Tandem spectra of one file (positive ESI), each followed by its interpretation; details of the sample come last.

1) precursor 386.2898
57.0701 15 C4H9+
67.0542 8 C5H7+
71.0855 9 C5H11+
81.0698 8 C6H9+
84.0443 100 C4H6NO+
95.0854 8 C7H11+
102.0547 23 C4H8NO2+
109.1011 6 C8H13+
130.0496 53 C5H8NO3+
148.0602 33 C5H10NO4+
Result: [M+H]+ of C21H39NO5; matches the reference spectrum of C(CC)CCCCCCCCCCCCC(=O)NC(CCC(=O)O)C(=O)O. Chain, branch and double-bond positions are not determined. CE 27.5.

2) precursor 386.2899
55.0545 24 C4H7+
67.0543 48 C5H7+
69.0698 24 C5H9+
70.0651 6
79.0540 77 C6H7+
81.0697 42 C6H9+
85.0647 4 C5H9O+
91.0541 78 C7H7+
93.0698 100 C7H9+
95.0491 5 C6H7O+
95.0853 35 C7H11+
105.0696 66 C8H9+
107.0853 39 C8H11+
109.1014 19 C8H13+
117.0697 9 C9H9+
119.0852 59 C9H11+
121.1012 25 C9H13+
123.1172 5 C9H15+
129.0690 6 C10H9+
131.0851 27 C10H11+
133.1009 46 C10H13+
135.1168 20 C10H15+
143.0856 8 C11H11+
145.1006 8 C11H13+
147.1166 34 C11H15+
149.1322 5 C11H17+
159.1170 20 C12H15+
161.1319 26 C12H17+
171.1164 9 C13H15+
173.1328 5 C13H17+
175.1483 6 C13H19+
185.1326 7 C14H17+
199.1479 5 C15H19+
241.1947 17 C18H25+
259.2054 63 C18H27O+
351.2530 27 C21H35O4+ loss of H2O + NH3
Result: The ion is C21H40NO5+. CE 27.5.

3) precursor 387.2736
55.0545 37 C4H7+
57.0337 30 C3H5O+
67.0543 83 C5H7+
69.0699 31 C5H9+
71.0490 30 C4H7O+
79.0541 87 C6H7+
81.0697 100 C6H9+
83.0854 16 C6H11+
85.0647 8 C5H9O+
91.0540 61 C7H7+
93.0697 100 C7H9+
95.0489 12 C6H7O+
95.0853 75 C7H11+
97.0646 11 C6H9O+
105.0697 53 C8H9+
107.0853 63 C8H11+
109.0647 8 C7H9O+
109.1010 24 C8H13+
111.0801 9 C7H11O+
117.0697 17 C9H9+
119.0852 43 C9H11+
121.1009 41 C9H13+
131.0853 26 C10H11+
133.1009 29 C10H13+
135.1163 25 C10H15+
145.1010 20 C11H13+
147.1166 20 C11H15+
149.1322 13 C11H17+
159.1163 15 C12H15+
161.1324 11 C12H17+
173.1323 16 C13H17+
187.1474 11 C14H19+
259.2042 16
277.2155 25 C18H29O2+
351.2527 19 C21H35O4+ loss of 2 H2O
369.2624 24 C21H37O5+ loss of H2O
Result: Ion C21H39O6+, likely [M+H]+ of C21H38O6; structure open. CE 27.5.

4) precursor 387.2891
55.0544 15 C4H7+
57.0700 6 C4H9+
67.0543 38 C5H7+
69.0699 29 C5H9+
79.0542 19 C6H7+
81.0697 100 C6H9+
83.0126 39 C4H3O2+
83.0853 9 C6H11+
85.0281 10 C4H5O2+
91.0541 17 C7H7+
93.0697 45 C7H9+
95.0853 94 C7H11+
105.0697 16 C8H9+
107.0854 46 C8H11+
109.0647 4 C7H9O+
109.1011 65 C8H13+
113.0229 19 C5H5O3+
119.0851 14 C9H11+
121.0645 11 C8H9O+
121.1010 34 C9H13+
123.1165 24 C9H15+
127.0387 26 C6H7O3+
131.0852 10 C10H11+
133.1010 11 C10H13+
135.1168 24 C10H15+
137.0594 6 C8H9O2+
137.1323 18 C10H17+
147.1166 6 C11H15+
149.0956 10 C10H13O+
149.1322 19 C11H17+
165.0903 11 C10H13O2+
177.0905 17 C11H13O2+
183.1020 10 C10H15O3+
195.1007 10 C11H15O3+
209.1163 4 C12H17O3+
387.2868 23 C25H39O3+ precursor
Result: Ion C25H39O3+, likely [M+H]+ of C25H38O3; structure open. CE 27.5.
Possible structures for C25H38O3 [M+H]+ (probability): CC(C)CC(CC1=CCC2CC1C2(C)C)C1=C(O)C(C)(C)C(=O)C(C)(C)C1=O, p=0.09; CC(C)=CCCC1=CCC2(C(=O)C(C)(C)C(=O)C(C)(C)C2=O)C(CC(C)C)C1, p=0.03; Luffariellolide, CC(=CCCC1=CC(=O)OC1O)CCC=C(C)CCC1=C(C)CCCC1(C)C, p=0.03; something else, p=0.85

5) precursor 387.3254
55.0545 10 C4H7+
57.0701 26 C4H9+
67.0543 22 C5H7+
69.0699 29 C5H9+
71.0854 24 C5H11+
79.0542 25 C6H7+
81.0698 68 C6H9+
83.0854 21 C6H11+
85.1012 10 C6H13+
93.0698 40 C7H9+
95.0856 51 C7H11+
97.1011 11 C7H13+
107.0854 47 C8H11+
109.1012 27 C8H13+
111.1318 5
121.1009 40 C9H13+
133.1008 9 C10H13+
135.1167 82 C10H15+
149.1323 10 C11H17+
163.1480 28 C12H19+
163.1779 5
261.2567 43 C19H33+
306.2679 7
387.3243 100 C26H43O2+ precursor
Result: Tentative composition C26H43O2+. CE 27.5.

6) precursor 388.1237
70.0651 6 C4H8N+
85.0283 7 C4H5O2+
92.0493 9 C6H6N+
120.0442 100 C7H6NO+
141.0181 5 C6H5O4+
194.0814 7 C10H12NO3+
212.0913 6 C10H14NO4+
Result: The ion is C16H22NO10+. Class: Organooxygen compounds. CE 27.5.

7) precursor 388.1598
53.0390 6 C4H5+
55.0181 9 C3H3O+
57.0338 8 C3H5O+
61.0285 7 C2H5O2+
69.0335 42 C4H5O+
71.0491 7 C4H7O+
73.0283 8 C3H5O2+
81.0334 30 C5H5O+
85.0282 100 C4H5O2+
87.0075 49 C3H3O3+
97.0282 31 C5H5O2+
99.0439 15 C5H7O2+
105.0181 42 C3H5O4+
105.0697 15 C8H9+
109.0282 29 C6H5O2+
127.0387 54 C6H7O3+
129.0181 5 C5H5O4+
145.0493 19 C6H9O4+
159.0285 13 C6H7O5+
231.0494 15 C9H11O7+
249.0600 7 C9H13O8+
Result: Ion C17H26NO9+, likely [M+NH4]+ of C17H22O9; structure open. Class: Organooxygen compounds. CE 27.5.
Possible structures for C17H22O9 [M+NH4]+ (probability): O=C(O)CC(=O)OCC1OC(OCCc2ccccc2)C(O)C(O)C1O (in silico), p=0.15; something else, p=0.85

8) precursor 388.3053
55.0545 18 C4H7+
57.0336 6 C3H5O+
57.0701 7 C4H9+
67.0542 90 C5H7+
79.0540 77 C6H7+
81.0697 92 C6H9+
91.0538 45 C7H7+
93.0697 100 C7H9+
95.0485 8 C6H7O+
95.0853 81 C7H11+
97.0647 4 C6H9O+
99.0800 5 C6H11O+
105.0697 21 C8H9+
107.0853 49 C8H11+
109.1008 18 C8H13+
117.0691 6 C9H9+
119.0852 19 C9H11+
121.1013 38 C9H13+
131.0852 30 C10H11+
133.1009 6 C10H13+
135.1166 20 C10H15+
144.9073 5
145.1008 23 C11H13+
147.1165 6 C11H15+
149.1321 10 C11H17+
159.1164 8 C12H15+
161.1324 6 C12H17+
163.1474 11 C12H19+
173.1325 11 C13H17+
177.1646 6
243.2100 29 C18H27+
261.2206 58 C18H29O+
326.3478 5
353.2683 11 C21H37O4+ loss of H2O + NH3
Result: The ion is C21H42NO5+. CE 27.5.

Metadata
Organism listed for the study: Triticum aestivum
Mass spectrometer: Q Exactive
Study: Reference metabolome of Triticum aestivum, several tissues, redundant spectra removed
